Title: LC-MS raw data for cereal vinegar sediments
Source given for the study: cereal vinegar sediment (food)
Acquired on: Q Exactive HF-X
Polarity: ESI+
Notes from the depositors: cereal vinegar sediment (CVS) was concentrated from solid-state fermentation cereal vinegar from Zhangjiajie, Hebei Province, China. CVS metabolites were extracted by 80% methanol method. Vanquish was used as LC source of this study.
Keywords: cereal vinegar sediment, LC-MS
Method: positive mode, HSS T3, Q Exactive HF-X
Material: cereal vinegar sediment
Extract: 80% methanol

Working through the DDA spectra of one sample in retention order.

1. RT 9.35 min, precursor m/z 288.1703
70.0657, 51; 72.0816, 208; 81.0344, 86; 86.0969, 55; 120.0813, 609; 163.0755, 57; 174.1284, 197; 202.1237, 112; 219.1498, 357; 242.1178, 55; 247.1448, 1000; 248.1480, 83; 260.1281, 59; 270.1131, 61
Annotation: Best ion formula, uncertain: C16H22N3O2+.
Annotated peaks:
m/z 247.1448 C14H19N2O2+ loss of C2H3N
m/z 242.1178 C15H16NO2+ loss of CH6N2
m/z 219.1498 C13H19N2O+ loss of C3H3NO
m/z 202.1237 C13H16NO+ loss of C3H6N2O
m/z 174.1284 C12H16N+ loss of C4H6N2O2
m/z 163.0755 C10H11O2+ loss of C6H11N3
m/z 120.0813 C8H10N+ loss of C8H12N2O2
m/z 86.0969 C5H12N+
m/z 81.0344 C5H5O+
m/z 72.0816 C4H10N+
m/z 70.0657 C4H8N+

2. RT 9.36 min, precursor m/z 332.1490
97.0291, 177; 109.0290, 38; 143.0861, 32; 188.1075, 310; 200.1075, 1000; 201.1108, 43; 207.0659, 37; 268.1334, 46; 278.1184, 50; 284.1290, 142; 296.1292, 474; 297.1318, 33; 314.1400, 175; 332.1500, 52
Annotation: The ion is C18H22NO5+.
Annotated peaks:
m/z 332.1500 C18H22NO5+ (precursor)
m/z 314.1400 C18H20NO4+ loss of H2O
m/z 296.1292 C18H18NO3+ loss of 2 H2O
m/z 284.1290 C17H18NO3+ loss of CH4O2
m/z 278.1184 C18H16NO2+ loss of 3 H2O
m/z 200.1075 C13H14NO+ loss of C5H8O4
m/z 188.1075 C12H14NO+ loss of C6H8O4
m/z 97.0291 C5H5O2+

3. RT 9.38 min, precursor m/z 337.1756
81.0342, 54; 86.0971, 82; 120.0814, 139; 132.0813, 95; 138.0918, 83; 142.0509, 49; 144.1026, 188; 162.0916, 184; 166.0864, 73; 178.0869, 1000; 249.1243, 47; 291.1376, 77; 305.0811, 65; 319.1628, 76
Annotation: Likely formula C17H24N2O5 ([M+H]+, ion C17H25N2O5+).
Annotated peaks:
m/z 249.1243 C13H17N2O3+ loss of C4H8O2
m/z 178.0869 C10H12NO2+ loss of C7H13NO3
m/z 166.0864 C9H12NO2+ loss of C8H13NO3
m/z 162.0916 C10H12NO+ loss of C7H13NO4
m/z 144.1026 C7H14NO2+ loss of C10H11NO3
m/z 142.0509 C6H8NO3+ loss of C11H17NO2
m/z 138.0918 C8H12NO+ loss of C9H13NO4
m/z 132.0813 C9H10N+
m/z 120.0814 C8H10N+
m/z 86.0971 C5H12N+
m/z 81.0342 C5H5O+

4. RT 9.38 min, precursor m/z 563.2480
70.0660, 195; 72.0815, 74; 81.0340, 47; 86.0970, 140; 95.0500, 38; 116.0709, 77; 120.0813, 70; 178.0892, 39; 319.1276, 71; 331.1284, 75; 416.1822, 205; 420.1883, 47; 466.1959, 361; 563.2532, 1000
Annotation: Likely formula C28H36N4O7 ([M+Na]+, ion C28H36N4NaO7+).
Annotated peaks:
m/z 563.2532 C28H36N4NaO7+ (precursor)
m/z 466.1959 C23H29N3NaO6+ loss of C5H7NO
m/z 420.1883 C19H29N2NaO7+•
m/z 331.1284 C15H20N2NaO5+
m/z 319.1276 C14H20N2NaO5+
m/z 120.0813 C8H10N+
m/z 116.0709 C5H10NO2+
m/z 95.0500 C6H7O+
m/z 86.0970 C5H12N+
m/z 81.0340 C5H5O+
m/z 72.0815 C4H10N+
m/z 70.0660 C4H8N+

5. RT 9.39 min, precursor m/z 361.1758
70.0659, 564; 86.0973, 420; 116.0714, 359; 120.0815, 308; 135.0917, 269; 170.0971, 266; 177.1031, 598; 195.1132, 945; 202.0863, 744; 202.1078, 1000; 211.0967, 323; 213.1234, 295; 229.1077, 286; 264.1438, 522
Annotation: Likely formula C19H24N2O5 ([M+H]+, ion C19H25N2O5+).
Annotated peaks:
m/z 229.1077 C11H17O5+ loss of C8H8N2
m/z 213.1234 C10H17N2O3+ loss of C9H8O2
m/z 211.0967 C11H15O4+ loss of C8H10N2O
m/z 202.1078 C9H16NO4+ loss of C10H9NO
m/z 202.0863 C12H12NO2+ loss of C7H13NO3
m/z 195.1132 C10H15N2O2+ loss of C9H10O3
m/z 177.1031 C10H13N2O+ loss of C9H12O4
m/z 170.0971 C12H12N+ loss of C7H13NO5
m/z 135.0917 C8H11N2+
m/z 120.0815 C8H10N+
m/z 116.0714 C5H10NO2+
m/z 86.0973 C5H12N+
m/z 70.0659 C4H8N+

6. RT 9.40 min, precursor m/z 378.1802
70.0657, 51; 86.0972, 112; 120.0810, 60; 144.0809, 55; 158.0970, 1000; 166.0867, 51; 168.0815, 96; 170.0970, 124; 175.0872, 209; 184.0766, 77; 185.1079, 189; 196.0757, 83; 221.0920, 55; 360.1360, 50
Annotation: Likely formula C22H23N3O3 ([M+H]+, ion C22H24N3O3+).
Ranked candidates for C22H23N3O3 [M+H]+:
CC1NC(C(=O)NC(Cc2ccccc2)C(=O)O)Cc2c1[nH]c1ccccc21 (in silico) 0.18
something else 0.82
Annotated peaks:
m/z 196.0757 C13H10NO+ loss of C9H14N2O2
m/z 185.1079 C12H13N2+ loss of C10H11NO3
m/z 184.0766 C12H10NO+ loss of C10H14N2O2
m/z 175.0872 C10H11N2O+
m/z 170.0970 C12H12N+
m/z 168.0815 C12H10N+
m/z 166.0867 C9H12NO2+
m/z 158.0970 C11H12N+
m/z 144.0809 C10H10N+
m/z 120.0810 C8H10N+
m/z 86.0972 C5H12N+
m/z 70.0657 C4H8N+

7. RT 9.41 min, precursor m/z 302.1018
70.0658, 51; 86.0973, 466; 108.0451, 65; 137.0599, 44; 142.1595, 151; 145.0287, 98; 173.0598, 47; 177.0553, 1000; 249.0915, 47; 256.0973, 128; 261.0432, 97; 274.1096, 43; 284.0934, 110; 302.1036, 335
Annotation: Likely formula C16H15NO5 ([M+H]+, ion C16H16NO5+).
Annotated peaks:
m/z 302.1036 C16H16NO5+ (precursor)
m/z 284.0934 C16H14NO4+ loss of H2O
m/z 256.0973 C15H14NO3+ loss of CH2O2
m/z 177.0553 C10H9O3+ loss of C6H7NO2
m/z 173.0598 C11H9O2+ loss of C5H7NO3
m/z 145.0287 C9H5O2+ loss of C7H11NO3
m/z 137.0599 C8H9O2+ loss of C8H7NO3
m/z 108.0451 C6H6NO+ loss of C10H10O4
m/z 70.0658 C4H8N+

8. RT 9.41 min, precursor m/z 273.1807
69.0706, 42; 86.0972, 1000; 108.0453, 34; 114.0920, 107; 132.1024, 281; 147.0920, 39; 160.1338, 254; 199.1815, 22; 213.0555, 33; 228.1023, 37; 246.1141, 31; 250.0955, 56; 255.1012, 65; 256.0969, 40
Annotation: Likely formula C13H24N2O4 ([M+H]+, ion C13H25N2O4+).
Annotated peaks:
m/z 160.1338 C8H18NO2+ loss of C5H7NO2
m/z 132.1024 C6H14NO2+ loss of C7H11NO2
m/z 114.0920 C6H12NO+ loss of C7H13NO3
m/z 86.0972 C5H12N+ loss of C8H13NO4
m/z 69.0706 C5H9+

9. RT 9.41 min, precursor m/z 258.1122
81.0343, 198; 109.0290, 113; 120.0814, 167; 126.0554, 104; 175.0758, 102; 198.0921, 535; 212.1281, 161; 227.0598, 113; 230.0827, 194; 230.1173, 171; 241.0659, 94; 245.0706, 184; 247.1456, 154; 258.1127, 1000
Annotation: The ion is C15H16NO3+.
Annotated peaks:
m/z 258.1127 C15H16NO3+ (precursor)
m/z 230.0827 C13H12NO3+ loss of C2H4
m/z 198.0921 C13H12NO+ loss of C2H4O2
m/z 175.0758 C11H11O2+ loss of C4H5NO
m/z 126.0554 C6H8NO2+ loss of C9H8O
m/z 120.0814 C8H10N+ loss of C7H6O3
m/z 109.0290 C6H5O2+ loss of C9H11NO
m/z 81.0343 C5H5O+ loss of C10H11NO2

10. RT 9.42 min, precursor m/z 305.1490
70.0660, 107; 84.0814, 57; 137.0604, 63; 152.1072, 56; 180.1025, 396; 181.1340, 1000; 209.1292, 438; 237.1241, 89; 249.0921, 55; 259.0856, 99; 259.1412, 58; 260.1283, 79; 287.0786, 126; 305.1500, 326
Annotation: Likely formula C16H20N2O4 ([M+H]+, ion C16H21N2O4+).
Annotated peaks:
m/z 305.1500 C16H21N2O4+ (precursor)
m/z 237.1241 C12H17N2O3+ loss of C4H4O
m/z 209.1292 C11H17N2O2+ loss of C5H4O2
m/z 181.1340 C10H17N2O+ loss of C6H4O3
m/z 180.1025 C10H14NO2+ loss of C6H7NO2
m/z 152.1072 C9H14NO+ loss of C7H7NO3
m/z 137.0604 C8H9O2+ loss of C8H12N2O2
m/z 84.0814 C5H10N+
m/z 70.0660 C4H8N+

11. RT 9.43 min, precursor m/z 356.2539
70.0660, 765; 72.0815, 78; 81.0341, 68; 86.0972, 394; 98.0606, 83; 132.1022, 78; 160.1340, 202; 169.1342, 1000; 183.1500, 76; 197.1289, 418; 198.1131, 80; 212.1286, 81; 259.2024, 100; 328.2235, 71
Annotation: Likely formula C18H33N3O4 ([M+H]+, ion C18H34N3O4+).
Annotated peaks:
m/z 328.2235 C16H30N3O4+ loss of C2H4
m/z 259.2024 C13H27N2O3+ loss of C5H7NO
m/z 212.1286 C11H18NO3+ loss of C7H16N2O
m/z 198.1131 C10H16NO3+ loss of C8H18N2O
m/z 197.1289 C10H17N2O2+ loss of C8H17NO2
m/z 183.1500 C10H19N2O+ loss of C8H15NO3
m/z 169.1342 C9H17N2O+ loss of C9H17NO3
m/z 160.1340 C8H18NO2+ loss of C10H16N2O2
m/z 132.1022 C6H14NO2+
m/z 98.0606 C5H8NO+
m/z 86.0972 C5H12N+
m/z 81.0341 C5H5O+
m/z 72.0815 C4H10N+
m/z 70.0660 C4H8N+

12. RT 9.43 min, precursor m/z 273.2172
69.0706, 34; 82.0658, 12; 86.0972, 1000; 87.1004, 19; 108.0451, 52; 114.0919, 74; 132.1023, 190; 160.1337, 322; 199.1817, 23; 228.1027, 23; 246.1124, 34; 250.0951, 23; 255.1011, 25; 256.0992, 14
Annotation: Likely formula C14H28N2O3 ([M+H]+, ion C14H29N2O3+). Class: Carboxylic acids and derivatives.
Annotated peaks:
m/z 160.1337 C8H18NO2+ loss of C6H11NO
m/z 132.1023 C6H14NO2+ loss of C8H15NO
m/z 114.0919 C6H12NO+ loss of C8H17NO2
m/z 108.0451 C6H6NO+ loss of C8H23NO2
m/z 86.0972 C5H12N+ loss of C9H17NO3

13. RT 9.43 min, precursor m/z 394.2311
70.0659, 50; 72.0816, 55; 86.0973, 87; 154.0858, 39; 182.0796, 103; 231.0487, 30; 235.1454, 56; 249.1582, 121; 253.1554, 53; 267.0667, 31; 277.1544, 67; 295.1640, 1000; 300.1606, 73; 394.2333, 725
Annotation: Likely formula C18H33N3O5 ([M+Na]+, ion C18H33N3NaO5+).
Annotated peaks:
m/z 394.2333 C18H33N3NaO5+ (precursor)
m/z 295.1640 C13H24N2NaO4+ loss of C5H9NO
m/z 277.1544 C13H22N2NaO3+ loss of C5H11NO2
m/z 253.1554 C13H21N2O3+ loss of C5H12NNaO2
m/z 249.1582 C12H22N2NaO2+ loss of C6H11NO3
m/z 235.1454 C13H19N2O2+ loss of C5H14NNaO3
m/z 182.0796 C7H13NNaO3+
m/z 86.0973 C5H12N+
m/z 72.0816 C4H10N+
m/z 70.0659 C4H8N+

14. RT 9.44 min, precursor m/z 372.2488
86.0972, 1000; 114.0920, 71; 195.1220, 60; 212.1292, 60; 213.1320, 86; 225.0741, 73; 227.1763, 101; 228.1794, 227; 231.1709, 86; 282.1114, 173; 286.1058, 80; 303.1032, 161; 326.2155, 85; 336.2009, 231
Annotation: Likely formula C18H33N3O5 ([M+H]+, ion C18H34N3O5+).
Annotated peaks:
m/z 231.1709 C11H23N2O3+ loss of C7H11NO2
m/z 227.1763 C12H23N2O2+ loss of C6H11NO3
m/z 212.1292 C11H18NO3+ loss of C7H16N2O2
m/z 114.0920 C6H12NO+
m/z 86.0972 C5H12N+

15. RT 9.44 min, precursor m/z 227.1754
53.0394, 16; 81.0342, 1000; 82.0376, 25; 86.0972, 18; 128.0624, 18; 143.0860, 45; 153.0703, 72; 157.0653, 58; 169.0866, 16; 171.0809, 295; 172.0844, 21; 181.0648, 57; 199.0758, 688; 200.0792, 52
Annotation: Likely formula C12H22N2O2 ([M+H]+, ion C12H23N2O2+).
Ranked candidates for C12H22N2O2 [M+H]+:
Cyclo(L-leucyl-leucyl), CC(C)CC1NC(=O)C(CC(C)C)NC1=O 0.09
Cyclo-(Leu-Ile), CCC(C)C1N=C(O)C(CC(C)C)N=C1O 0.05
something else 0.86
Annotated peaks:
m/z 81.0342 C5H5O+ loss of C7H18N2O

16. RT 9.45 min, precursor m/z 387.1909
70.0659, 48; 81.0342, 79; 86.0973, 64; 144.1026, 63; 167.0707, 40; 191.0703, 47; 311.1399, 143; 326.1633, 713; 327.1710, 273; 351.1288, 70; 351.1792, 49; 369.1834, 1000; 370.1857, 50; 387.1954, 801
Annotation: Likely formula C21H26N2O5 ([M+H]+, ion C21H27N2O5+).
Annotated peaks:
m/z 387.1954 C21H27N2O5+ (precursor)
m/z 369.1834 C21H25N2O4+ loss of H2O
m/z 327.1710 C19H23N2O3+ loss of C2H4O2
m/z 326.1633 C19H22N2O3+•
m/z 311.1399 C18H19N2O3+ loss of C3H8O2
m/z 191.0703 C11H11O3+ loss of C10H16N2O2
m/z 144.1026 C7H14NO2+
m/z 86.0973 C5H12N+
m/z 81.0342 C5H5O+
m/z 70.0659 C4H8N+

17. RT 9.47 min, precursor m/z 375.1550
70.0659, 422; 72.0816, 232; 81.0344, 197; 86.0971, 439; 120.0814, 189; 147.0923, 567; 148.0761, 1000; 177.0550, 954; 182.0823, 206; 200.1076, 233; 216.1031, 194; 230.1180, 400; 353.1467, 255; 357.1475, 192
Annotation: The ion is C19H23N2O6+.
Annotated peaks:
m/z 230.1180 C14H16NO2+ loss of C5H7NO4
m/z 216.1031 C13H14NO2+ loss of C6H9NO4
m/z 200.1076 C13H14NO+ loss of C6H9NO5
m/z 182.0823 C9H12NO3+ loss of C10H11NO3
m/z 177.0550 C10H9O3+ loss of C9H14N2O3
m/z 148.0761 C9H10NO+
m/z 147.0923 C9H11N2+
m/z 120.0814 C8H10N+
m/z 86.0971 C5H12N+
m/z 81.0344 C5H5O+
m/z 72.0816 C4H10N+
m/z 70.0659 C4H8N+

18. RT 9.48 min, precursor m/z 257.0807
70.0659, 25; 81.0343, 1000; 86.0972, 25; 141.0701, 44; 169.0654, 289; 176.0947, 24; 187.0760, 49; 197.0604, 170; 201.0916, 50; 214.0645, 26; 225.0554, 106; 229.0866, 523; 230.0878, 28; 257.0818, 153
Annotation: The ion is C15H13O4+.
Annotated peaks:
m/z 257.0818 C15H13O4+ (precursor)
m/z 229.0866 C14H13O3+ loss of CO
m/z 225.0554 C14H9O3+ loss of CH4O
m/z 201.0916 C13H13O2+ loss of C2O2
m/z 197.0604 C13H9O2+ loss of C2H4O2
m/z 187.0760 C12H11O2+ loss of C3H2O2
m/z 169.0654 C12H9O+ loss of C3H4O3
m/z 141.0701 C11H9+ loss of C4H4O4
m/z 81.0343 C5H5O+ loss of C10H8O3

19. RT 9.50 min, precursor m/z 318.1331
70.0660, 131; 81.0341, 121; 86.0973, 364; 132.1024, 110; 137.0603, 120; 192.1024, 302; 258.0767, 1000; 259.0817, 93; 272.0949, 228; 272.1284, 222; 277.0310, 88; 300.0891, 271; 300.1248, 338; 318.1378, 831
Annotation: No confident match or formula.

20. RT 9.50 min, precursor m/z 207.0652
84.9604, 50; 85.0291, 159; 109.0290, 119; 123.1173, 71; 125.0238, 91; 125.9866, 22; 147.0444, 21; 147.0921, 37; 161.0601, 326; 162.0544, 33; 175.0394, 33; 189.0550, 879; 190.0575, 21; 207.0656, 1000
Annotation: Likely formula C11H10O4 ([M+H]+, ion C11H11O4+).
Annotated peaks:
m/z 207.0656 C11H11O4+ (precursor)
m/z 189.0550 C11H9O3+ loss of H2O
m/z 161.0601 C10H9O2+ loss of CH2O2
m/z 125.0238 C6H5O3+ loss of C5H6O
m/z 109.0290 C6H5O2+ loss of C5H6O2
m/z 85.0291 C4H5O2+ loss of C7H6O2

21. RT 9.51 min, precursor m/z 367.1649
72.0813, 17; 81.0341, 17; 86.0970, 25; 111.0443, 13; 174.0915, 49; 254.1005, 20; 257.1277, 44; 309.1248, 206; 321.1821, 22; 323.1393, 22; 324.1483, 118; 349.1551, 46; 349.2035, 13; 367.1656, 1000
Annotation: Likely formula C21H22N2O4 ([M+H]+, ion C21H23N2O4+).
Annotated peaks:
m/z 367.1656 C21H23N2O4+ (precursor)
m/z 349.1551 C21H21N2O3+ loss of H2O
m/z 324.1483 C19H20N2O3+•
m/z 309.1248 C18H17N2O3+ loss of C3H6O
m/z 174.0915 C11H12NO+ loss of C10H11NO3
m/z 111.0443 C6H7O2+
m/z 86.0970 C5H12N+
m/z 81.0341 C5H5O+
m/z 72.0813 C4H10N+

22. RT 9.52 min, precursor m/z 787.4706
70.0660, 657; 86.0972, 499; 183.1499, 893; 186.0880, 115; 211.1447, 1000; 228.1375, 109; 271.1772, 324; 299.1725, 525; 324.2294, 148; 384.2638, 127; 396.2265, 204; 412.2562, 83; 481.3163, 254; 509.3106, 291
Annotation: Likely formula C39H62N8O9 ([M+H]+, ion C39H63N8O9+).
Annotated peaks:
m/z 509.3106 C24H41N6O6+
m/z 481.3163 C23H41N6O5+
m/z 396.2265 C18H30N5O5+
m/z 324.2294 C17H30N3O3+
m/z 299.1725 C13H23N4O4+
m/z 271.1772 C12H23N4O3+
m/z 211.1447 C11H19N2O2+
m/z 186.0880 C7H12N3O3+
m/z 183.1499 C10H19N2O+
m/z 86.0972 C5H12N+
m/z 70.0660 C4H8N+

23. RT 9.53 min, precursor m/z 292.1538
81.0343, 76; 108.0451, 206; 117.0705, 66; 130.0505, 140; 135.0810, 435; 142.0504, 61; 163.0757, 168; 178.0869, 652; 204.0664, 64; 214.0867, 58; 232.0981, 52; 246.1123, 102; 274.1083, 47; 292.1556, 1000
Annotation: The ion is C16H22NO4+.
Annotated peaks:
m/z 292.1556 C16H22NO4+ (precursor)
m/z 232.0981 C13H14NO3+ loss of C3H8O
m/z 214.0867 C13H12NO2+ loss of C3H10O2
m/z 204.0664 C11H10NO3+ loss of C5H12O
m/z 178.0869 C10H12NO2+ loss of C6H10O2
m/z 163.0757 C10H11O2+ loss of C6H11NO2
m/z 142.0504 C6H8NO3+ loss of C10H14O
m/z 135.0810 C9H11O+ loss of C7H11NO3
m/z 130.0505 C5H8NO3+ loss of C11H14O
m/z 117.0705 C9H9+ loss of C7H13NO4
m/z 108.0451 C6H6NO+ loss of C10H16O3
m/z 81.0343 C5H5O+

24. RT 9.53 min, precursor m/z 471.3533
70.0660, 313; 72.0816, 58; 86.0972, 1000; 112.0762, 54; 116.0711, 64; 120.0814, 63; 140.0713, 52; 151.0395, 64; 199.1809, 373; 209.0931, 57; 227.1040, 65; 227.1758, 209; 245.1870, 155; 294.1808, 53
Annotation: Likely formula C24H46N4O5 ([M+H]+, ion C24H47N4O5+).
Annotated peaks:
m/z 245.1870 C12H25N2O3+
m/z 227.1758 C12H23N2O2+
m/z 227.1040 C10H15N2O4+
m/z 209.0931 C10H13N2O3+
m/z 199.1809 C11H23N2O+
m/z 151.0395 C8H7O3+
m/z 140.0713 C7H10NO2+
m/z 120.0814 C8H10N+
m/z 116.0711 C5H10NO2+
m/z 112.0762 C6H10NO+
m/z 86.0972 C5H12N+
m/z 72.0816 C4H10N+
m/z 70.0660 C4H8N+

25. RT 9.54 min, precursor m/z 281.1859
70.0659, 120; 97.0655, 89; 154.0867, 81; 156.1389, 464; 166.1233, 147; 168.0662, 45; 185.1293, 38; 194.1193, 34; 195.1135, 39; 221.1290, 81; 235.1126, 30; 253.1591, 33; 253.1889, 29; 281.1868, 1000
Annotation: The ion is C15H25N2O3+.
Annotated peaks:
m/z 281.1868 C15H25N2O3+ (precursor)
m/z 221.1290 C12H17N2O2+ loss of C3H8O
m/z 195.1135 C10H15N2O2+ loss of C5H10O
m/z 194.1193 C11H16NO2+ loss of C4H9NO
m/z 185.1293 C9H17N2O2+ loss of C6H8O
m/z 168.0662 C8H10NO3+ loss of C7H15N
m/z 166.1233 C10H16NO+ loss of C5H9NO2
m/z 156.1389 C9H18NO+ loss of C6H7NO2
m/z 154.0867 C8H12NO2+ loss of C7H13NO
m/z 97.0655 C6H9O+ loss of C9H16N2O2
m/z 70.0659 C4H8N+

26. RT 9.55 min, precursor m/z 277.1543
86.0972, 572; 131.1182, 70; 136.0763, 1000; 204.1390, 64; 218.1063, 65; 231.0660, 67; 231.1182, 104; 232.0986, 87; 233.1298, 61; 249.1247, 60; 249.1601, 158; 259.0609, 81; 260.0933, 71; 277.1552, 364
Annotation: The ion is C15H21N2O3+.
Annotated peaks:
m/z 277.1552 C15H21N2O3+ (precursor)
m/z 249.1601 C14H21N2O2+ loss of CO
m/z 249.1247 C13H17N2O3+ loss of C2H4
m/z 233.1298 C13H17N2O2+ loss of C2H4O
m/z 232.0986 C13H14NO3+ loss of C2H7N
m/z 204.1390 C13H18NO+ loss of C2H3NO2
m/z 136.0763 C8H10NO+ loss of C7H11NO2
m/z 131.1182 C6H15N2O+ loss of C9H6O2
m/z 86.0972 C5H12N+ loss of C10H9NO3

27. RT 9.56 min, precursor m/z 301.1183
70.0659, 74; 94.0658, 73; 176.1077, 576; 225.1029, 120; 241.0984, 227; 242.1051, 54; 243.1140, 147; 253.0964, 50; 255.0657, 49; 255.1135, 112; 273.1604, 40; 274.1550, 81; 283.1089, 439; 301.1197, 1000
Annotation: Best ion formula, uncertain: C16H17N2O4+.
Annotated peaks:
m/z 301.1197 C16H17N2O4+ (precursor)
m/z 283.1089 C16H15N2O3+ loss of H2O
m/z 255.1135 C15H15N2O2+ loss of CH2O2
m/z 255.0657 C15H11O4+ loss of CH6N2
m/z 243.1140 C14H15N2O2+ loss of C2H2O2
m/z 241.0984 C14H13N2O2+ loss of C2H4O2
m/z 225.1029 C14H13N2O+ loss of C2H4O3
m/z 176.1077 C11H14NO+ loss of C5H3NO3
m/z 94.0658 C6H8N+
m/z 70.0659 C4H8N+

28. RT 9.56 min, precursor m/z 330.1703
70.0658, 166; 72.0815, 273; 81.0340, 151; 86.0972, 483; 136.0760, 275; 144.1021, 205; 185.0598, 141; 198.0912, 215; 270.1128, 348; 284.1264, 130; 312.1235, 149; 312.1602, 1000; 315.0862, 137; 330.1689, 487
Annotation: Likely formula C19H23NO4 ([M+H]+, ion C19H24NO4+).
Ranked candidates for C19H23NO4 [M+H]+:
Naloxol, C=CCN1CCC23c4c5ccc(O)c4OC2C(O)CCC3(O)C1C5 0.20
something else 0.80
Annotated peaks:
m/z 330.1689 C19H24NO4+ (precursor)
m/z 312.1602 C19H22NO3+ loss of H2O
m/z 270.1128 C16H16NO3+ loss of C3H8O
m/z 185.0598 C12H9O2+ loss of C7H15NO2
m/z 144.1021 C7H14NO2+ loss of C12H10O2
m/z 136.0760 C8H10NO+ loss of C11H14O3
m/z 86.0972 C5H12N+
m/z 81.0340 C5H5O+
m/z 72.0815 C4H10N+
m/z 70.0658 C4H8N+

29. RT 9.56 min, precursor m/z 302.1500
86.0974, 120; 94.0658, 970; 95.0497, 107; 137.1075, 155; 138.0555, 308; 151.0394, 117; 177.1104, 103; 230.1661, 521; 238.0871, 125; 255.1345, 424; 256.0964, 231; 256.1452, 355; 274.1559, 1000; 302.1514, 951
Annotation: Likely formula C16H19N3O3 ([M+H]+, ion C16H20N3O3+).
Annotated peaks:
m/z 302.1514 C16H20N3O3+ (precursor)
m/z 274.1559 C15H20N3O2+ loss of CO
m/z 256.1452 C15H18N3O+ loss of CH2O2
m/z 238.0871 C15H12NO2+ loss of CH8N2O
m/z 230.1661 C14H20N3+ loss of C2O3
m/z 151.0394 C8H7O3+ loss of C8H13N3
m/z 138.0555 C7H8NO2+ loss of C9H12N2O
m/z 137.1075 C8H13N2+ loss of C8H7NO3
m/z 95.0497 C6H7O+
m/z 94.0658 C6H8N+
m/z 86.0974 C5H12N+

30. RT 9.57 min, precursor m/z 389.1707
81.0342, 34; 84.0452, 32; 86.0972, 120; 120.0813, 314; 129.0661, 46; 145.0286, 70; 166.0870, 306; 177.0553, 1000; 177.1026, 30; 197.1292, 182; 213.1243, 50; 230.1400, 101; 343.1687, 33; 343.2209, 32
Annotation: Likely formula C20H24N2O6 ([M+H]+, ion C20H25N2O6+).
Annotated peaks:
m/z 230.1400 C11H20NO4+ loss of C9H5NO2
m/z 213.1243 C10H17N2O3+ loss of C10H8O3
m/z 197.1292 C10H17N2O2+ loss of C10H8O4
m/z 177.0553 C10H9O3+
m/z 166.0870 C9H12NO2+
m/z 145.0286 C9H5O2+
m/z 129.0661 C5H9N2O2+
m/z 120.0813 C8H10N+
m/z 86.0972 C5H12N+
